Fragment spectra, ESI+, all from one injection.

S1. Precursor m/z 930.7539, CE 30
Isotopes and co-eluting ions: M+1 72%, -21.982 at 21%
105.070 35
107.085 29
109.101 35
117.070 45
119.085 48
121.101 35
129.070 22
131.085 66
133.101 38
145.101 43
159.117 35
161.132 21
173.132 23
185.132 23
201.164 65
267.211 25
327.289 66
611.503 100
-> [M+NH4]+ of TG 57:10, C60H96O6 (rule-based lipid annotation). Sum composition; the individual chains are not resolved. RT 1213 s.
Peak formulas, by exact mass: 611.503 C40H67O4+; 327.289 C20H39O3+; 267.211 C20H27+; 201.164 C15H21+; 185.132 C14H17+; 173.132 C13H17+; 161.132 C12H17+; 159.117 C12H15+; 145.101 C11H13+; 133.101 C10H13+; 131.085 C10H11+; 129.070 C10H9+; 121.101 C9H13+; 119.085 C9H11+; 117.070 C9H9+; 109.101 C8H13+; 107.085 C8H11+; 105.070 C8H9+

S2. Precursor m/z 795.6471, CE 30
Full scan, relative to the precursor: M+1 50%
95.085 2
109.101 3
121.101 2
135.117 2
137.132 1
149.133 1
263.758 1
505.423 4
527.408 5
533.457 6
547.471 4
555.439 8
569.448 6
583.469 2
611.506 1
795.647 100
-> Ion C49H88NaO6+, likely [M+Na]+ of C49H88O6; structure open. Likely class: Glycerolipids. RT 1213 s.
Peak formulas, by exact mass: 795.647 C49H88NaO6+ (precursor); 583.469 C36H64NaO4+; 555.439 C36H59O4+; 547.471 C35H63O4+; 533.457 C34H61O4+; 149.133 C11H17+; 137.132 C10H17+; 135.117 C10H15+; 121.101 C9H13+; 109.101 C8H13+; 95.085 C7H11+

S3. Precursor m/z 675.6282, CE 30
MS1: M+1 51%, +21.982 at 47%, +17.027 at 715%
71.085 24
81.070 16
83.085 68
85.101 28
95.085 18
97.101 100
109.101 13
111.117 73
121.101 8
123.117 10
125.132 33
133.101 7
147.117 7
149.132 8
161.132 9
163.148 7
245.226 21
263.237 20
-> Ion formula probably C44H83O4+. RT 1203 s.
Peak formulas, by exact mass: 263.237 C18H31O+; 245.226 C18H29+; 163.148 C12H19+; 161.132 C12H17+; 149.132 C11H17+; 147.117 C11H15+; 133.101 C10H13+; 125.132 C9H17+; 123.117 C9H15+; 121.101 C9H13+; 111.117 C8H15+; 109.101 C8H13+; 97.101 C7H13+; 95.085 C7H11+; 85.101 C6H13+; 83.085 C6H11+; 81.070 C6H9+; 71.085 C5H11+

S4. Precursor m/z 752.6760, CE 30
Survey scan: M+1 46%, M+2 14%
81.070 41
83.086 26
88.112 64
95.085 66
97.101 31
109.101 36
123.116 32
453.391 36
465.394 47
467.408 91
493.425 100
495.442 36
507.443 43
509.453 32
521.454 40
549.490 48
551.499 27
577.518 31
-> The ion is C46H90NO6+. Likely class: Glycerolipids. RT 1213 s.
Peak formulas, by exact mass: 577.518 C37H69O4+; 521.454 C33H61O4+; 493.425 C31H57O4+; 467.408 C29H55O4+; 465.394 C29H53O4+; 123.116 C9H15+; 109.101 C8H13+; 97.101 C7H13+; 95.085 C7H11+; 83.086 C6H11+; 81.070 C6H9+

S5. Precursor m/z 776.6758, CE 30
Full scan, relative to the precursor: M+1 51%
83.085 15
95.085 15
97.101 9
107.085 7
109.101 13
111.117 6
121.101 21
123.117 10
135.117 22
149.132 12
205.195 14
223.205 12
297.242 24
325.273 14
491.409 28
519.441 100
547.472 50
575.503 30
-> [M+NH4]+ of TG 45:3, C48H86O6 (rule-based lipid annotation). RT 1206 s.
Peak formulas, by exact mass: 575.503 C37H67O4+; 547.472 C35H63O4+; 519.441 C33H59O4+; 491.409 C31H55O4+; 325.273 C20H37O3+; 297.242 C18H33O3+; 223.205 C15H27O+; 205.195 C15H25+; 149.132 C11H17+; 135.117 C10H15+; 123.117 C9H15+; 121.101 C9H13+; 111.117 C8H15+; 109.101 C8H13+; 107.085 C8H11+; 97.101 C7H13+; 95.085 C7H11+; 83.085 C6H11+

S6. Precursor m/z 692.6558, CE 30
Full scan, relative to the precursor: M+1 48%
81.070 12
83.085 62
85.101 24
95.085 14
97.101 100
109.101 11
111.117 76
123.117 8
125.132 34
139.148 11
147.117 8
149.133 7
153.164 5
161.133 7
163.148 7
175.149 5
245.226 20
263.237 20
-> Ion formula probably C44H86NO4+. RT 1201 s.
Peak formulas, by exact mass: 263.237 C18H31O+; 245.226 C18H29+; 175.149 C13H19+; 163.148 C12H19+; 161.133 C12H17+; 153.164 C11H21+; 149.133 C11H17+; 147.117 C11H15+; 139.148 C10H19+; 125.132 C9H17+; 123.117 C9H15+; 111.117 C8H15+; 109.101 C8H13+; 97.101 C7H13+; 95.085 C7H11+; 85.101 C6H13+; 83.085 C6H11+; 81.070 C6H9+

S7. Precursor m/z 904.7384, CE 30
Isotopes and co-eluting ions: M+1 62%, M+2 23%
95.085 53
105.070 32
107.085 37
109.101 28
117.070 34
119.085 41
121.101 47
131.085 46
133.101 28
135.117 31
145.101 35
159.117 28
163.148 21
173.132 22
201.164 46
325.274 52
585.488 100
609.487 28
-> Ion formula probably C58H98NO6+. RT 1207 s.
Peak formulas, by exact mass: 609.487 C40H65O4+; 585.488 C38H65O4+; 325.274 C20H37O3+; 201.164 C15H21+; 173.132 C13H17+; 163.148 C12H19+; 159.117 C12H15+; 145.101 C11H13+; 135.117 C10H15+; 133.101 C10H13+; 131.085 C10H11+; 121.101 C9H13+; 119.085 C9H11+; 117.070 C9H9+; 109.101 C8H13+; 107.085 C8H11+; 105.070 C8H9+; 95.085 C7H11+

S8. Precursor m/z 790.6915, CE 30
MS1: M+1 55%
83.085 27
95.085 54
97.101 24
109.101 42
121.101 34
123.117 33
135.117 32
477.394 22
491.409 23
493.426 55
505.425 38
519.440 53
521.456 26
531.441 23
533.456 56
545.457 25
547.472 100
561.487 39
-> Level 3: TG 46:3 | C49H88O6 | [M+NH4]+. RT 1206 s.
Peak formulas, by exact mass: 561.487 C36H65O4+; 547.472 C35H63O4+; 545.457 C35H61O4+; 533.456 C34H61O4+; 531.441 C34H59O4+; 521.456 C33H61O4+; 519.440 C33H59O4+; 505.425 C32H57O4+; 493.426 C31H57O4+; 491.409 C31H55O4+; 477.394 C30H53O4+; 135.117 C10H15+; 123.117 C9H15+; 121.101 C9H13+; 109.101 C8H13+; 97.101 C7H13+; 95.085 C7H11+; 83.085 C6H11+

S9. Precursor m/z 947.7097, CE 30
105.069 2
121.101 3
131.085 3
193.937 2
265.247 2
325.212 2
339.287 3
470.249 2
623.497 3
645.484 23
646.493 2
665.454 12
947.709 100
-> Ion C61H96NaO6+, likely [M+Na]+ of C61H96O6; structure open. Likely class: Glycerolipids. RT 1206 s.
Peak formulas, by exact mass: 947.709 C61H96NaO6+ (precursor); 645.484 C41H66NaO4+; 339.287 C19H40NaO3+; 131.085 C10H11+; 121.101 C9H13+; 105.069 C8H9+

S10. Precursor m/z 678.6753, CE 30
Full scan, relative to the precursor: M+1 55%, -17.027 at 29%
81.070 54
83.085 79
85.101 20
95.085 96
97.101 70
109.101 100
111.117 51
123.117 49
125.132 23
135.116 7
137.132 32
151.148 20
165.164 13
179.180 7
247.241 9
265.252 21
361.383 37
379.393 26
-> The ion is C44H88NO3+. RT 1208 s.
Peak formulas, by exact mass: 379.393 C26H51O+; 361.383 C26H49+; 265.252 C18H33O+; 247.241 C18H31+; 179.180 C13H23+; 165.164 C12H21+; 151.148 C11H19+; 137.132 C10H17+; 135.116 C10H15+; 125.132 C9H17+; 123.117 C9H15+; 111.117 C8H15+; 109.101 C8H13+; 97.101 C7H13+; 95.085 C7H11+; 85.101 C6H13+; 83.085 C6H11+; 81.070 C6H9+

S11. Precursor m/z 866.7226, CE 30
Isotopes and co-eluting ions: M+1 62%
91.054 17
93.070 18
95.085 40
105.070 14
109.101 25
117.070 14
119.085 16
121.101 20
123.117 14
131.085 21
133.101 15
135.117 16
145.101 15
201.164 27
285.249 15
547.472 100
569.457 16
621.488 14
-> triacylglycerol; TG 52:7; C55H92O6; [M+NH4]+. RT 1206 s.
Peak formulas, by exact mass: 621.488 C41H65O4+; 569.457 C37H61O4+; 547.472 C35H63O4+; 201.164 C15H21+; 145.101 C11H13+; 135.117 C10H15+; 133.101 C10H13+; 131.085 C10H11+; 123.117 C9H15+; 121.101 C9H13+; 119.085 C9H11+; 117.070 C9H9+; 109.101 C8H13+; 105.070 C8H9+; 95.085 C7H11+; 93.070 C7H9+; 91.054 C7H7+

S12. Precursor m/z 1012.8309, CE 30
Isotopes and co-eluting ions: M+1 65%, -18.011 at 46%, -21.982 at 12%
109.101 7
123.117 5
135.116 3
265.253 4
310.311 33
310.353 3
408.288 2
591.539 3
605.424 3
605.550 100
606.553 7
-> Ion C59H115NO9P+, likely [M+H]+ of C59H114NO9P; structure open. Likely class: Glycerophospholipids. RT 1214 s.
Ranked candidates for C59H114NO9P [M+H]+: CCCCCCCCC=CCCCCCCCC(=O)OC(COC(=O)CCCCCCCCCCCCCCCCC)COP(=O)(O)OCCNC(=O)CCCCCCCCCCCCCCCCC 0.45; CCCCCCCCC=CCCCCCCCCCCCCCCCC(=O)OC(COC(=O)CCCCCCCCC)COP(=O)(O)OCCNC(=O)CCCCCCCCCCCCCCCCC 0.03; none of these 0.52
Peak formulas, by exact mass: 605.550 C39H73O4+; 310.311 C20H40NO+; 123.117 C9H15+; 109.101 C8H13+

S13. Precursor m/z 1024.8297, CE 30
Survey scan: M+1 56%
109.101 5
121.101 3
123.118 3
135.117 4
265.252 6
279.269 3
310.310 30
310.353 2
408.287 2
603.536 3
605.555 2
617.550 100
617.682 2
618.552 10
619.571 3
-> Ion C60H115NO9P+, likely [M+H]+ of C60H114NO9P; structure open. RT 1207 s.
Ranked candidates for C60H114NO9P [M+H]+: CCCCCCCCC=CCCCCCCCC(=O)OC(COC(=O)CCCCCCCC=CCCCCCCCCC)COP(=O)(O)OCCNC(=O)CCCCCCCCCCCCCCCCC (in silico) 0.06; CCCCCCCCC=CCCCCCCCC(=O)OCC(COP(=O)(O)OCCNC(=O)CCCCCCCCCCCCCCCCC)OC(=O)CCCCCCCC=CCCCCCCCCC (in silico) 0.05; none of these 0.89
Peak formulas, by exact mass: 617.550 C40H73O4+; 310.310 C20H40NO+; 265.252 C18H33O+; 109.101 C8H13+

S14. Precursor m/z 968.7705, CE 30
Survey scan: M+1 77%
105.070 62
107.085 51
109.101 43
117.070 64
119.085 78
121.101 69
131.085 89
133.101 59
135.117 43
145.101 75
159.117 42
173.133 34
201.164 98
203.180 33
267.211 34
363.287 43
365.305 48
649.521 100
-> The ion is C63H102NO6+. Likely class: Glycerolipids. RT 1208 s.
Peak formulas, by exact mass: 649.521 C46H67NO+•; 365.305 C23H41O3+; 201.164 C15H21+; 173.133 C13H17+; 159.117 C12H15+; 145.101 C11H13+; 135.117 C10H15+; 133.101 C10H13+; 131.085 C10H11+; 121.101 C9H13+; 119.085 C9H11+; 117.070 C9H9+; 109.101 C8H13+; 107.085 C8H11+; 105.070 C8H9+

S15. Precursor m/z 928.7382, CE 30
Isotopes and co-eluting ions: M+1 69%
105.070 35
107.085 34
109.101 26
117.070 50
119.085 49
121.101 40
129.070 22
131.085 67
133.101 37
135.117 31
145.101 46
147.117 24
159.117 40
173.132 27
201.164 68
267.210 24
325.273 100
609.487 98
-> [M+NH4]+ of TG 57:11, C60H94O6 (rule-based lipid annotation). RT 1200 s.
Peak formulas, by exact mass: 609.487 C40H65O4+; 325.273 C20H37O3+; 267.210 C20H27+; 201.164 C15H21+; 173.132 C13H17+; 159.117 C12H15+; 147.117 C11H15+; 145.101 C11H13+; 135.117 C10H15+; 133.101 C10H13+; 131.085 C10H11+; 129.070 C10H9+; 121.101 C9H13+; 119.085 C9H11+; 117.070 C9H9+; 109.101 C8H13+; 107.085 C8H11+; 105.070 C8H9+

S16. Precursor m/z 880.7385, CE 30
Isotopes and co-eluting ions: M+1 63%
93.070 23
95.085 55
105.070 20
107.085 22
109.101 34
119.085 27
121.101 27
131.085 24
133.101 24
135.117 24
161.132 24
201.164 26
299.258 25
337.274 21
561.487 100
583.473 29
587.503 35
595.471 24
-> [M+NH4]+ of TG 53:7, C56H94O6 (rule-based lipid annotation). Sum composition; the individual chains are not resolved. RT 1215 s.
Peak formulas, by exact mass: 595.471 C39H63O4+; 587.503 C38H67O4+; 583.473 C38H63O4+; 561.487 C36H65O4+; 337.274 C21H37O3+; 299.258 C18H35O3+; 201.164 C15H21+; 161.132 C12H17+; 135.117 C10H15+; 133.101 C10H13+; 131.085 C10H11+; 121.101 C9H13+; 119.085 C9H11+; 109.101 C8H13+; 107.085 C8H11+; 105.070 C8H9+; 95.085 C7H11+; 93.070 C7H9+

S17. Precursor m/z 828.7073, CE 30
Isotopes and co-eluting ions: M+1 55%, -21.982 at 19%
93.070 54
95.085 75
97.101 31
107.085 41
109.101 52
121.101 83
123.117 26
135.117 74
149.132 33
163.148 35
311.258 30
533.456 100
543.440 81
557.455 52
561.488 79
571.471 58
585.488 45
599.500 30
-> Level 3: TG 49:5 | C52H90O6 | [M+NH4]+. RT 1206 s.
Peak formulas, by exact mass: 585.488 C38H65O4+; 571.471 C37H63O4+; 561.488 C36H65O4+; 557.455 C36H61O4+; 543.440 C35H59O4+; 533.456 C34H61O4+; 311.258 C19H35O3+; 163.148 C12H19+; 149.132 C11H17+; 135.117 C10H15+; 123.117 C9H15+; 121.101 C9H13+; 109.101 C8H13+; 107.085 C8H11+; 97.101 C7H13+; 95.085 C7H11+; 93.070 C7H9+

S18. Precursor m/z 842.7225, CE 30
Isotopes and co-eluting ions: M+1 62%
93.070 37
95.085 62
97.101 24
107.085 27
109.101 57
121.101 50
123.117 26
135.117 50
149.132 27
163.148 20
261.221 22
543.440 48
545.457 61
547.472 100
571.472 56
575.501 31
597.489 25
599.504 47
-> Lipid: TG 50:5 (C53H92O6, [M+NH4]+). RT 1212 s.
Peak formulas, by exact mass: 575.501 C37H67O4+; 571.472 C37H63O4+; 547.472 C35H63O4+; 545.457 C35H61O4+; 543.440 C35H59O4+; 261.221 C18H29O+; 163.148 C12H19+; 149.132 C11H17+; 135.117 C10H15+; 123.117 C9H15+; 121.101 C9H13+; 109.101 C8H13+; 107.085 C8H11+; 97.101 C7H13+; 95.085 C7H11+; 93.070 C7H9+

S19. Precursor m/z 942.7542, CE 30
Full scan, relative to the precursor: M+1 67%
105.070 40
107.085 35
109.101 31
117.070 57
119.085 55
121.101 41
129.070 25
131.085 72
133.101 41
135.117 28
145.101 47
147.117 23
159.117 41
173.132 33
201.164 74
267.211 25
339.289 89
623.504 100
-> triacylglycerol; TG 58:11; C61H96O6; [M+NH4]+. Only the total of carbons and double bonds is known. RT 1204 s.
Peak formulas, by exact mass: 623.504 C41H67O4+; 339.289 C21H39O3+; 267.211 C20H27+; 201.164 C15H21+; 173.132 C13H17+; 159.117 C12H15+; 147.117 C11H15+; 145.101 C11H13+; 135.117 C10H15+; 133.101 C10H13+; 131.085 C10H11+; 129.070 C10H9+; 121.101 C9H13+; 119.085 C9H11+; 117.070 C9H9+; 109.101 C8H13+; 107.085 C8H11+; 105.070 C8H9+

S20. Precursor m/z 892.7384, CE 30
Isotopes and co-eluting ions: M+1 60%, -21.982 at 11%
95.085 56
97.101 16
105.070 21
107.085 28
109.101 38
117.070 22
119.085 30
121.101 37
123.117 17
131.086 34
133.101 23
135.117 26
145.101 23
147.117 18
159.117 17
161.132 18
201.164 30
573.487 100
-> Lipid: TG 54:8 (C57H94O6, [M+NH4]+). RT 1210 s.
Peak formulas, by exact mass: 573.487 C37H65O4+; 201.164 C15H21+; 161.132 C12H17+; 159.117 C12H15+; 147.117 C11H15+; 145.101 C11H13+; 135.117 C10H15+; 133.101 C10H13+; 131.086 C10H11+; 123.117 C9H15+; 121.101 C9H13+; 119.085 C9H11+; 117.070 C9H9+; 109.101 C8H13+; 107.085 C8H11+; 105.070 C8H9+; 97.101 C7H13+; 95.085 C7H11+

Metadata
Mass spectrometer: Thermo Orbitrap ID-X Tribrid
Method: positive mode lipidomics, C18
Run type: pooled QC
Sample: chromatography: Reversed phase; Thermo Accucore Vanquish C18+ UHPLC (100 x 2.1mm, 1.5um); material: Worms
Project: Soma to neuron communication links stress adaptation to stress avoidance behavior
